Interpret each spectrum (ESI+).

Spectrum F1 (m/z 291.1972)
- {55.0548, 20.23} [C4H7+]
- {67.0546, 58.59} [C5H7+]
- {69.0339, 12.18} [C4H5O+]
- {79.0547, 27.20} [C6H7+]
- {81.0704, 30.83} [C6H9+]
- {91.0548, 23.56} [C7H7+]
- {93.0705, 28.64} [C7H9+]
- {95.0496, 100.00} [C6H7O+]
- {95.0858, 20.87} [C7H11+]
- {97.0654, 11.24} [C6H9O+]
- {105.0705, 18.44} [C8H9+]
- {107.0499, 16.43} [C7H7O+]
- {107.0859, 16.75} [C8H11+]
- {119.0860, 11.79} [C9H11+]
- {131.0858, 11.83} [C10H11+]
- {143.0865, 11.83} [C11H11+]
- {273.1858, 40.01} [C18H25O2+ (H2O lost)]
- {291.1975, 26.78} [C18H27O3+ (precursor)]
Annotation: Composition C18H27O3+; not identified further. Retention 424 s.

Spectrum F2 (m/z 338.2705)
- {55.0547, 14.04} [C4H7+]
- {67.0546, 12.74} [C5H7+]
- {69.0700, 7.43} [C5H9+]
- {79.0546, 17.96} [C6H7+]
- {81.0702, 11.08} [C6H9+]
- {91.0549, 7.65} [C7H7+]
- {93.0703, 18.64} [C7H9+]
- {105.0705, 7.82} [C8H9+]
- {107.0495, 9.10} [C7H7O+]
- {107.0859, 14.18} [C8H11+]
- {119.0859, 9.19} [C9H11+]
- {121.1014, 7.45} [C9H13+]
- {133.1018, 12.88} [C10H13+]
- {145.1019, 8.29} [C11H13+]
- {147.1175, 8.90} [C11H15+]
- {149.0967, 13.18} [C10H13O+]
- {275.2015, 100.00} [C18H27O2+ (C2H9NO lost)]
- {293.2106, 16.04}
Annotation: Composition C20H36NO3+; not identified further. Retention 440 s.

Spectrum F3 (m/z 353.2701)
- {55.0547, 16.49} [C4H7+]
- {67.0546, 75.93} [C5H7+]
- {79.0544, 41.46} [C6H7+]
- {81.0703, 89.50} [C6H9+]
- {91.0546, 18.14} [C7H7+]
- {93.0701, 41.65} [C7H9+]
- {95.0859, 65.67} [C7H11+]
- {107.0856, 30.83} [C8H11+]
- {109.1015, 26.07} [C8H13+]
- {119.0857, 15.94} [C9H11+]
- {121.1016, 30.00} [C9H13+]
- {123.1173, 23.60} [C9H15+]
- {131.0859, 22.46} [C10H11+]
- {135.1176, 26.42} [C10H15+]
- {145.1019, 16.25} [C11H13+]
- {243.2116, 28.27} [C18H27+]
- {261.2220, 100.00} [C18H29O+ (C3H8O3 lost)]
- {353.2686, 40.94} [C21H37O4+ (precursor)]
Annotation: Composition C21H37O4+; not identified further. Class: Fatty Acyls. Retention 446 s.

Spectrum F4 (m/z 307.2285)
- {55.0548, 57.91} [C4H7+]
- {57.0339, 38.43} [C3H5O+]
- {67.0547, 56.30} [C5H7+]
- {79.0546, 77.34} [C6H7+]
- {81.0702, 54.25} [C6H9+]
- {91.0547, 57.81} [C7H7+]
- {93.0704, 75.39} [C7H9+]
- {95.0860, 34.64} [C7H11+]
- {97.1017, 34.13} [C7H13+]
- {105.0705, 46.14} [C8H9+]
- {107.0500, 30.32} [C7H7O+]
- {107.0859, 68.99} [C8H11+]
- {119.0860, 35.38} [C9H11+]
- {121.1017, 33.03} [C9H13+]
- {125.0966, 43.07} [C8H13O+]
- {149.0968, 52.64} [C10H13O+]
- {219.1753, 100.00} [C15H23O+ (C4H8O2 lost)]
- {275.2014, 98.93} [C18H27O2+ (CH4O lost)]
Annotation: Composition C19H31O3+; not identified further. Retention 486 s.

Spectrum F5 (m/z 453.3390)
- {67.0546, 7.29} [C5H7+]
- {81.0703, 13.42} [C6H9+]
- {93.0703, 6.57} [C7H9+]
- {95.0496, 11.87} [C6H7O+]
- {95.0860, 13.68} [C7H11+]
- {105.0705, 7.48} [C8H9+]
- {107.0860, 8.73} [C8H11+]
- {109.1017, 10.23} [C8H13+]
- {111.0811, 9.47} [C7H11O+]
- {121.1016, 9.86} [C9H13+]
- {123.1173, 9.82} [C9H15+]
- {133.1018, 8.22} [C10H13+]
- {149.0968, 100.00} [C10H13O+]
- {201.1649, 11.46} [C15H21+]
- {233.1907, 25.98} [C16H25O+]
- {317.2509, 7.14}
- {435.3242, 11.40}
- {453.3387, 26.27} [C30H45O3+ (precursor)]
Annotation: Composition C30H45O3+; not identified further. Retention 487 s.

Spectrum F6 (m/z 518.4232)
- {55.0547, 21.59} [C4H7+]
- {69.0702, 30.49} [C5H9+]
- {81.0703, 20.31} [C6H9+]
- {83.0859, 13.73} [C6H11+]
- {93.0703, 11.54} [C7H9+]
- {95.0858, 21.70} [C7H11+]
- {97.1016, 17.27} [C7H13+]
- {107.0862, 27.61} [C8H11+]
- {109.1017, 9.47} [C8H13+]
- {119.0858, 10.38} [C9H11+]
- {121.1015, 10.42} [C9H13+]
- {137.1330, 9.59} [C10H17+]
- {143.0860, 10.55} [C11H11+]
- {159.0806, 9.90} [C11H11O+]
- {213.1275, 10.50} [C15H17O+]
- {339.2337, 12.59}
- {437.3427, 32.08} [C30H45O2+ (C2H11NO2 lost)]
- {455.3534, 100.00} [C30H47O3+ (C2H9NO lost)]
Annotation: Best ion formula, uncertain: C32H56NO4+. Retention 501 s.

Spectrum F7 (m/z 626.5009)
- {55.0546, 19.64} [C4H7+]
- {67.0544, 82.76} [C5H7+]
- {79.0544, 20.37} [C6H7+]
- {81.0700, 100.00} [C6H9+]
- {83.0858, 13.34} [C6H11+]
- {91.0545, 12.15} [C7H7+]
- {93.0701, 23.38} [C7H9+]
- {95.0857, 71.73} [C7H11+]
- {105.0702, 12.61} [C8H9+]
- {107.0858, 19.27} [C8H11+]
- {109.1013, 35.89} [C8H13+]
- {119.0858, 14.97} [C9H11+]
- {121.1012, 11.71} [C9H13+]
- {123.1173, 10.96} [C9H15+]
- {135.1173, 12.09} [C10H15+]
- {209.1539, 11.33} [C13H21O2+]
- {277.2166, 19.57} [C18H29O2+]
- {279.2322, 81.74} [C18H31O2+]
Annotation: Likely formula C36H64O7 ([M+NH4]+, ion C36H68NO7+). Class: Fatty Acyls. Retention 507 s.

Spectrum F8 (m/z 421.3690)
- {55.0546, 5.26} [C4H7+]
- {57.0702, 6.39} [C4H9+]
- {67.0544, 5.02} [C5H7+]
- {69.0702, 8.37} [C5H9+]
- {81.0700, 3.20} [C6H9+]
- {83.0856, 6.70} [C6H11+]
- {93.0701, 30.03} [C7H9+]
- {95.0858, 17.44} [C7H11+]
- {107.0857, 3.72} [C8H11+]
- {111.0809, 14.87} [C7H11O+]
- {139.0757, 17.77} [C8H11O2+]
- {153.0915, 9.02} [C9H13O2+]
- {167.1070, 5.57} [C10H15O2+]
- {181.1230, 5.61} [C11H17O2+]
- {195.1385, 4.83} [C12H19O2+]
- {209.1536, 3.39} [C13H21O2+]
- {403.3585, 14.73} [C27H47O2+ (H2O lost)]
- {421.3683, 100.00} [C27H49O3+ (precursor)]
Annotation: Composition C27H49O3+; not identified further. Retention 539 s.

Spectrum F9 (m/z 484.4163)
- {57.0548, 4.89}
- {66.0832, 5.74}
- {67.0546, 10.82} [C5H7+]
- {69.0699, 10.49} [C5H9+]
- {79.0540, 5.98} [C6H7+]
- {81.0701, 6.48} [C6H9+]
- {93.0699, 11.38} [C7H9+]
- {95.0857, 17.94} [C7H11+]
- {107.0859, 8.64} [C8H11+]
- {109.1013, 7.46} [C8H13+]
- {119.0861, 12.76} [C9H11+]
- {121.1011, 14.05} [C9H13+]
- {149.0965, 100.00} [C10H13O+]
- {189.1281, 7.49} [C13H17O+]
- {217.1958, 13.49} [C16H25+]
- {340.1155, 6.15}
- {403.3753, 7.21}
Annotation: Best ion formula, uncertain: C32H54NO2+. Retention 570 s.

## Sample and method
Species: Mus musculus
Instrument: Q Exactive
Project: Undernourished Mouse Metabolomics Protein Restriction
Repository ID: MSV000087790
